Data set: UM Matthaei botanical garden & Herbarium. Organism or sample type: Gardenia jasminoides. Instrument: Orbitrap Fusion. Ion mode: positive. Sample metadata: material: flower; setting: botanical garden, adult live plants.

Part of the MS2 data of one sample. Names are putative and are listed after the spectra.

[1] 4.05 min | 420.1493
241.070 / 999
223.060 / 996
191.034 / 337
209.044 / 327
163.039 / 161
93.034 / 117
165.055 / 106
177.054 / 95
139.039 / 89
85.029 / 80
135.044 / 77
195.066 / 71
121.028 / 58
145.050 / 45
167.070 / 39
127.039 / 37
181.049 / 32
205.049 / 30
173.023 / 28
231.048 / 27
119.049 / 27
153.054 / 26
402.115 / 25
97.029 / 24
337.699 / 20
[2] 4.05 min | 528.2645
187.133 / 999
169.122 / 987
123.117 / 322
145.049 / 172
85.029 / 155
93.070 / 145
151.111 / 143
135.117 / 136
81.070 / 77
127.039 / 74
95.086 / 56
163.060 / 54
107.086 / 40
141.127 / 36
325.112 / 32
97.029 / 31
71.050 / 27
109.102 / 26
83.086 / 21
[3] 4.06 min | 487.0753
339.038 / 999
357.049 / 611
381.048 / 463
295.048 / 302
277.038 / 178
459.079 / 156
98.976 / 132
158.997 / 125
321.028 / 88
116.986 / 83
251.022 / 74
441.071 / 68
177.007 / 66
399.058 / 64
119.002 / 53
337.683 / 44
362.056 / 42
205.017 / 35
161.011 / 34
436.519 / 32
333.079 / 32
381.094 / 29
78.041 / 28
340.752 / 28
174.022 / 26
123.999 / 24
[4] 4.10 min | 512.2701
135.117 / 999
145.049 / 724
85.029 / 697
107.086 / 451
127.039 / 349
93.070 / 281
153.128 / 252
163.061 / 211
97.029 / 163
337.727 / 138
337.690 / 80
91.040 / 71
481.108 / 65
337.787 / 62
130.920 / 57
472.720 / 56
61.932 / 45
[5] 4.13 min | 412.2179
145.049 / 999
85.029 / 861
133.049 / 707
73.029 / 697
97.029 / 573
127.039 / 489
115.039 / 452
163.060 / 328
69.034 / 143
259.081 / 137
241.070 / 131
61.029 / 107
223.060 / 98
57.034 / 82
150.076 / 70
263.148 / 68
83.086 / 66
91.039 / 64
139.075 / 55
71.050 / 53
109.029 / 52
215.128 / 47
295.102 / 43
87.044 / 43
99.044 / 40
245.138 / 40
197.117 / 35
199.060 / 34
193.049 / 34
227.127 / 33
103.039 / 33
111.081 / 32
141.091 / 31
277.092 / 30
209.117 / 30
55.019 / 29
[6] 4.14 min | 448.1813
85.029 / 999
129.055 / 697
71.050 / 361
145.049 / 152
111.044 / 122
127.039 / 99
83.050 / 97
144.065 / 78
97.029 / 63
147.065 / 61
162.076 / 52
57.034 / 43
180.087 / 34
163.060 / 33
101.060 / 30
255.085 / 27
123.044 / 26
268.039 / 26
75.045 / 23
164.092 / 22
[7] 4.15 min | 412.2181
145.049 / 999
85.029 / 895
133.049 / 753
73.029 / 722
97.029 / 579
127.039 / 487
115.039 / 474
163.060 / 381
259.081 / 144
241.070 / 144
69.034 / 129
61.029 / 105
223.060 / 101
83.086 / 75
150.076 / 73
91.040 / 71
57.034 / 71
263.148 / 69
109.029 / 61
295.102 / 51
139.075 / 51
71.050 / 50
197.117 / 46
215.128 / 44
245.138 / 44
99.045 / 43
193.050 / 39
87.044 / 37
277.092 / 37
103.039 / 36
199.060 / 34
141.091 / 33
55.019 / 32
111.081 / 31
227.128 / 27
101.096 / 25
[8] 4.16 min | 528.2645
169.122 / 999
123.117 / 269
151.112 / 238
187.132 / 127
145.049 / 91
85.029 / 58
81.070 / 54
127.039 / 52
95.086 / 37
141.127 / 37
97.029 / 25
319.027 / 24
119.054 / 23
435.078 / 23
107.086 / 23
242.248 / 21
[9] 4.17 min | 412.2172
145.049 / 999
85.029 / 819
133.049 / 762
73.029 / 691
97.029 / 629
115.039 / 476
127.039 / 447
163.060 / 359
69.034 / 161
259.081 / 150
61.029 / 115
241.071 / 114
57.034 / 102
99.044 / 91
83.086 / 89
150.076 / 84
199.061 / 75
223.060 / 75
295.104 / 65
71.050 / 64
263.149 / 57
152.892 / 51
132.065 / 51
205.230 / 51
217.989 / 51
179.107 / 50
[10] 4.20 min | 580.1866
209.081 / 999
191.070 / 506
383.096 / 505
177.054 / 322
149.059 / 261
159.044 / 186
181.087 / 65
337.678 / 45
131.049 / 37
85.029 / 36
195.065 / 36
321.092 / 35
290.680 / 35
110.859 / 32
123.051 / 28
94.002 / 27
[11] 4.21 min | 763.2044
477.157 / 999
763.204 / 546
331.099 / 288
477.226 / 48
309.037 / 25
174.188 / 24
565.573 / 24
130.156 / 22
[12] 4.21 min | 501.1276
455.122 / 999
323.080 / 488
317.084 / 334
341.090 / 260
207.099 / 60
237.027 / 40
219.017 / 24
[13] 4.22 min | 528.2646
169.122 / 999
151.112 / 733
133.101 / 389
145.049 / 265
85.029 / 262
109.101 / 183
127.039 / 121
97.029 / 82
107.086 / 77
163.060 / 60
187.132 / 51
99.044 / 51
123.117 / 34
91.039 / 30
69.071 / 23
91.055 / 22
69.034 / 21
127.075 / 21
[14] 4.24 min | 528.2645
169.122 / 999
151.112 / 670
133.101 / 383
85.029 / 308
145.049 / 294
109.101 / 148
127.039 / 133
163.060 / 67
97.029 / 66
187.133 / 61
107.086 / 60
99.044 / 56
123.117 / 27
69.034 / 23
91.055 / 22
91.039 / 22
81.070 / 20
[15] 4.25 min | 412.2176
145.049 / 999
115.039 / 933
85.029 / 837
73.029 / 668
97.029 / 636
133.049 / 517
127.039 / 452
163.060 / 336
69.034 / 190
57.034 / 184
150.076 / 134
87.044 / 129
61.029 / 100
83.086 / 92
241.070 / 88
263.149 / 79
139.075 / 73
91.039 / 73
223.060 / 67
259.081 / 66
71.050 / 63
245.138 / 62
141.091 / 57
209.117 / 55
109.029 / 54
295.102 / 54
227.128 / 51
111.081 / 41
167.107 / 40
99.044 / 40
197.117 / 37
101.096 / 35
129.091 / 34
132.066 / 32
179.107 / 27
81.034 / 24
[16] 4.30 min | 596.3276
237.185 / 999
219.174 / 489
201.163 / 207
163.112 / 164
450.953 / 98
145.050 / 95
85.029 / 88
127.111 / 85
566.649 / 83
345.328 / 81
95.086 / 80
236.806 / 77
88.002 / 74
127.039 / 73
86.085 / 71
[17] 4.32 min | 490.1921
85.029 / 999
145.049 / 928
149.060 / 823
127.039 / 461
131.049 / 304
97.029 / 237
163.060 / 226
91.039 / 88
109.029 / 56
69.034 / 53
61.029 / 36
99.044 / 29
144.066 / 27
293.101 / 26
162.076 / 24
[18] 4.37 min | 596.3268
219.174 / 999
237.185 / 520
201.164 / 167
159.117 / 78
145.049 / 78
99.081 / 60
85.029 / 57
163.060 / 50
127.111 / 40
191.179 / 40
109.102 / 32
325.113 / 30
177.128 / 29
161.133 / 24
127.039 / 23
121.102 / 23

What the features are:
1 (420.1493): Level 3: related to the [M+NH4]+ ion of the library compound, COC(=O)C1=COC(OC2OC(CO)C(O)C(O)C2O)C2C(C)CC(=O)C12O, with -H2 (-2.0157 Da). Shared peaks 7, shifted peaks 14. That gives C17H22O11 ([M+NH4]+). Treat the relationship as a lead only.
Assigned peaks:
  m/z 85.029 C4H5O2+
  m/z 93.034 C6H5O+
  m/z 97.029 C5H5O2+
  m/z 119.049 C8H7O+
  m/z 121.028 C7H5O2+
  m/z 127.039 C6H7O3+
  m/z 135.044 C8H7O2+
  m/z 145.050 C6H9O4+
  m/z 163.039 C9H7O3+
  m/z 165.055 C9H9O3+
  m/z 177.054 C10H9O3+
  m/z 191.034 C10H7O4+
  m/z 195.066 C10H11O4+
  m/z 205.049 C11H9O4+
  m/z 209.044 C10H9O5+
  m/z 223.060 C11H11O5+ (loss of C6H15NO6)
  m/z 241.070 C11H13O6+ (loss of C6H13NO5)
2 (528.2645): C22H42NO13+; most likely C22H38O13 as [M+NH4]+. No structure assigned. (p = 0.98).
Assigned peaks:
  m/z 81.070 C6H9+
  m/z 85.029 C4H5O2+
  m/z 93.070 C7H9+
  m/z 95.086 C7H11+
  m/z 107.086 C8H11+
  m/z 123.117 C9H15+
  m/z 127.039 C6H7O3+
  m/z 135.117 C10H15+
  m/z 145.049 C6H9O4+
  m/z 151.111 C10H15O+
  m/z 163.060 C6H11O5+
  m/z 169.122 C10H17O2+
  m/z 187.133 C10H19O3+
3 (487.0753): No annotation.
4 (512.2701): C22H42NO12+; most likely C22H38O12 as [M+NH4]+. No structure assigned. Likely class: Prenol lipids. (p = 0.97).
Assigned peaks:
  m/z 85.029 C4H5O2+
  m/z 91.040 C3H7O3+
  m/z 93.070 C7H9+
  m/z 97.029 C5H5O2+
  m/z 107.086 C8H11+
  m/z 127.039 C6H7O3+
  m/z 135.117 C10H15+
  m/z 145.049 C6H9O4+
  m/z 153.128 C10H17O+
  m/z 163.061 C6H11O5+
5 (412.2179): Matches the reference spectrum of 3-Hexenylvicianoside. Formula C17H30O10, ion [M+NH4]+, structure CCC=CCCOC1OC(COC2OCC(O)C(O)C2O)C(O)C(O)C1O. Regioisomers cannot be ruled out by MS2. Class: Lipids and lipid-like molecules > Fatty Acyls.
Assigned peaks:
  m/z 57.034 C3H5O+
  m/z 61.029 C2H5O2+
  m/z 69.034 C4H5O+
  m/z 71.050 C4H7O+
  m/z 73.029 C3H5O2+
  m/z 83.086 C6H11+
  m/z 85.029 C4H5O2+
  m/z 91.039 C3H7O3+
  m/z 97.029 C5H5O2+
  m/z 99.044 C5H7O2+
  m/z 103.039 C4H7O3+
  m/z 109.029 C6H5O2+
  m/z 111.081 C7H11O+
  m/z 115.039 C5H7O3+
  m/z 127.039 C6H7O3+
  m/z 133.049 C5H9O4+
  m/z 139.075 C8H11O2+
  m/z 141.091 C8H13O2+
  m/z 145.049 C6H9O4+
  m/z 150.076 C5H12NO4+
  m/z 163.060 C6H11O5+
  m/z 193.049 C10H9O4+
  m/z 197.117 C11H17O3+
  m/z 199.060 C9H11O5+
  m/z 209.117 C12H17O3+
  m/z 215.128 C11H19O4+ (loss of C6H15NO6)
  m/z 223.060 C11H11O5+ (loss of C6H23NO5)
  m/z 245.138 C12H21O5+ (loss of C5H13NO5)
  m/z 263.148 C12H23O6+ (loss of C5H11NO4)
  m/z 295.102 C11H19O9+ (loss of C6H15NO)
6 (448.1813): C19H30NO11+; most likely C19H26O11 as [M+NH4]+. No structure assigned.
Chance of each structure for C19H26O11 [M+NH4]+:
  CC1OC(OCC2OC(OC(=O)c3ccccc3)C(O)C(O)C2O)C(O)C(O)C1O (in silico): 11%
  other: 89%
Assigned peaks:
  m/z 57.034 C3H5O+
  m/z 71.050 C4H7O+
  m/z 83.050 C5H7O+
  m/z 85.029 C4H5O2+
  m/z 97.029 C5H5O2+
  m/z 111.044 C6H7O2+
  m/z 127.039 C6H7O3+
  m/z 129.055 C6H9O3+
  m/z 145.049 C6H9O4+
  m/z 147.065 C6H11O4+
  m/z 162.076 C6H12NO4+
7 (412.2181): 3-Hexenylvicianoside, C17H30O10, [M+NH4]+, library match (level 2). SMILES O(CC1OC(OCCC=CCC)C(O)C(O)C1O)C1OCC(O)C(O)C1O No standard was run, so an isomer is possible. Compound class: Fatty Acyls.
Assigned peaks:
  m/z 57.034 C3H5O+
  m/z 61.029 C2H5O2+
  m/z 69.034 C4H5O+
  m/z 71.050 C4H7O+
  m/z 73.029 C3H5O2+
  m/z 83.086 C6H11+
  m/z 85.029 C4H5O2+
  m/z 91.040 C3H7O3+
  m/z 97.029 C5H5O2+
  m/z 99.045 C5H7O2+
  m/z 101.096 C6H13O+
  m/z 103.039 C4H7O3+
  m/z 109.029 C6H5O2+
  m/z 111.081 C7H11O+
  m/z 115.039 C5H7O3+
  m/z 127.039 C6H7O3+
  m/z 133.049 C5H9O4+
  m/z 139.075 C8H11O2+
  m/z 141.091 C8H13O2+
  m/z 145.049 C6H9O4+
  m/z 150.076 C5H12NO4+
  m/z 163.060 C6H11O5+
  m/z 193.050 C10H9O4+
  m/z 197.117 C11H17O3+
  m/z 199.060 C9H11O5+
  m/z 215.128 C11H19O4+ (loss of C6H15NO6)
  m/z 223.060 C11H11O5+ (loss of C6H23NO5)
  m/z 245.138 C12H21O5+ (loss of C5H13NO5)
  m/z 295.102 C11H19O9+ (loss of C6H15NO)
8 (528.2645): C22H42NO13+; most likely C22H38O13 as [M+NH4]+. No structure assigned.
Assigned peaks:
  m/z 81.070 C6H9+
  m/z 85.029 C4H5O2+
  m/z 123.117 C9H15+
  m/z 127.039 C6H7O3+
  m/z 145.049 C6H9O4+
  m/z 151.112 C10H15O+
  m/z 169.122 C10H17O2+
  m/z 187.132 C10H19O3+
9 (412.2172): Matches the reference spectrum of 3-Hexenylvicianoside. Formula C17H30O10, ion [M+NH4]+, structure CCC=CCCOC1OC(COC2OCC(O)C(O)C2O)C(O)C(O)C1O. Regioisomers cannot be ruled out by MS2. Class: Lipids and lipid-like molecules > Fatty Acyls.
Assigned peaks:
  m/z 57.034 C3H5O+
  m/z 61.029 C2H5O2+
  m/z 69.034 C4H5O+
  m/z 71.050 C4H7O+
  m/z 73.029 C3H5O2+
  m/z 83.086 C6H11+
  m/z 85.029 C4H5O2+
  m/z 97.029 C5H5O2+
  m/z 99.044 C5H7O2+
  m/z 115.039 C5H7O3+
  m/z 127.039 C6H7O3+
  m/z 133.049 C5H9O4+
  m/z 145.049 C6H9O4+
  m/z 150.076 C5H12NO4+
  m/z 163.060 C6H11O5+
  m/z 179.107 C11H15O2+
  m/z 223.060 C11H11O5+ (loss of C6H23NO5)
  m/z 263.149 C12H23O6+ (loss of C5H11NO4)
10 (580.1866): C23H34NO16+; most likely C23H30O16 as [M+NH4]+. No structure assigned. Likely class: Prenol lipids.
Assigned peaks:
  m/z 149.059 C9H9O2+
  m/z 159.044 C10H7O2+
  m/z 177.054 C10H9O3+
  m/z 181.087 C10H13O3+
  m/z 191.070 C11H11O3+
  m/z 209.081 C11H13O4+
  m/z 383.096 C17H19O10+ (loss of C6H15NO6)
11 (763.2044): [M+Na]+ of C33H40O19: Clitorin, CC1OC(OCC2OC(Oc3c(-c4ccc(O)cc4)oc4cc(O)cc(O)c4c3=O)C(OC3OC(C)C(O)C(O)C3O)C(O)C2O)C(O)C(O)C1O, or an isomer much like it.
Chance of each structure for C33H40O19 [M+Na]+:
  Clitorin, CC1OC(OCC2OC(Oc3c(-c4ccc(O)cc4)oc4cc(O)cc(O)c4c3=O)C(OC3OC(C)C(O)C(O)C3O)C(O)C2O)C(O)C(O)C1O: 22%
  CC1OC(OCC2OC(Oc3c(-c4ccc(O)cc4)oc4cc(O)cc(O)c4c3=O)C(O)C(OC3OC(C)C(O)C(O)C3O)C2O)C(O)C(O)C1O: 9%
  other: 69%
Assigned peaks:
  m/z 331.099 C12H20NaO9+
  m/z 477.157 C18H30NaO13+
  m/z 763.204 C33H40NaO19+ (precursor)
12 (501.1276): Unassigned.
13 (528.2646): C22H42NO13+; most likely C22H38O13 as [M+NH4]+. No structure assigned. (p = 0.97).
Assigned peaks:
  m/z 85.029 C4H5O2+
  m/z 97.029 C5H5O2+
  m/z 99.044 C5H7O2+
  m/z 107.086 C8H11+
  m/z 109.101 C8H13+
  m/z 127.039 C6H7O3+
  m/z 133.101 C10H13+
  m/z 145.049 C6H9O4+
  m/z 151.112 C10H15O+
  m/z 163.060 C6H11O5+
  m/z 169.122 C10H17O2+
  m/z 187.132 C10H19O3+
14 (528.2645): C22H42NO13+; most likely C22H38O13 as [M+NH4]+. No structure assigned. (p = 0.97).
Assigned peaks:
  m/z 85.029 C4H5O2+
  m/z 97.029 C5H5O2+
  m/z 99.044 C5H7O2+
  m/z 107.086 C8H11+
  m/z 109.101 C8H13+
  m/z 127.039 C6H7O3+
  m/z 133.101 C10H13+
  m/z 145.049 C6H9O4+
  m/z 151.112 C10H15O+
  m/z 163.060 C6H11O5+
  m/z 169.122 C10H17O2+
  m/z 187.133 C10H19O3+
15 (412.2176): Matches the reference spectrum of 3-Hexenylvicianoside. Formula C17H30O10, ion [M+NH4]+, structure CCC=CCCOC1OC(COC2OCC(O)C(O)C2O)C(O)C(O)C1O. No standard was run, so an isomer is possible. Compound class: Lipids and lipid-like molecules / Fatty Acyls.
Assigned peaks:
  m/z 57.034 C3H5O+
  m/z 61.029 C2H5O2+
  m/z 69.034 C4H5O+
  m/z 71.050 C4H7O+
  m/z 73.029 C3H5O2+
  m/z 83.086 C6H11+
  m/z 85.029 C4H5O2+
  m/z 91.039 C3H7O3+
  m/z 97.029 C5H5O2+
  m/z 99.044 C5H7O2+
  m/z 101.096 C6H13O+
  m/z 109.029 C6H5O2+
  m/z 111.081 C7H11O+
  m/z 115.039 C5H7O3+
  m/z 127.039 C6H7O3+
  m/z 129.091 C7H13O2+
  m/z 133.049 C5H9O4+
  m/z 139.075 C8H11O2+
  m/z 141.091 C8H13O2+
  m/z 145.049 C6H9O4+
  m/z 150.076 C5H12NO4+
  m/z 163.060 C6H11O5+
  m/z 179.107 C11H15O2+
  m/z 197.117 C11H17O3+
  m/z 209.117 C12H17O3+
  m/z 223.060 C11H11O5+ (loss of C6H23NO5)
  m/z 245.138 C12H21O5+ (loss of C5H13NO5)
  m/z 263.149 C12H23O6+ (loss of C5H11NO4)
  m/z 295.102 C11H19O9+ (loss of C6H15NO)
16 (596.3276): C27H50NO13+; most likely C27H46O13 as [M+NH4]+. No structure assigned. (p = 0.94).
Assigned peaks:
  m/z 85.029 C4H5O2+
  m/z 95.086 C7H11+
  m/z 127.039 C6H7O3+
  m/z 127.111 C8H15O+
  m/z 145.050 C6H9O4+
  m/z 163.112 C11H15O+
  m/z 201.163 C15H21+
  m/z 219.174 C15H23O+
  m/z 237.185 C15H25O2+
17 (490.1921): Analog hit: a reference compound | C=CCc1ccc(OC2OC(COC3OC(CO)C(O)C(O)C3O)C(O)C(O)C2O)c(O)c1 | [M+NH4]+ | delta -2.0157 | -H2. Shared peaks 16, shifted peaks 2. Formula C21H28O12, [M+NH4]+. The formula is firmer than the structure.
Assigned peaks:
  m/z 61.029 C2H5O2+
  m/z 69.034 C4H5O+
  m/z 85.029 C4H5O2+
  m/z 91.039 C3H7O3+
  m/z 97.029 C5H5O2+
  m/z 99.044 C5H7O2+
  m/z 109.029 C6H5O2+
  m/z 127.039 C6H7O3+
  m/z 131.049 C9H7O+
  m/z 145.049 C6H9O4+
  m/z 149.060 C9H9O2+
  m/z 163.060 C6H11O5+
18 (596.3268): C27H50NO13+; most likely C27H46O13 as [M+NH4]+. No structure assigned.
Assigned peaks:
  m/z 85.029 C4H5O2+
  m/z 99.081 C6H11O+
  m/z 127.111 C8H15O+
  m/z 145.049 C6H9O4+
  m/z 159.117 C12H15+
  m/z 163.060 C6H11O5+
  m/z 201.164 C15H21+
  m/z 219.174 C15H23O+
  m/z 237.185 C15H25O2+
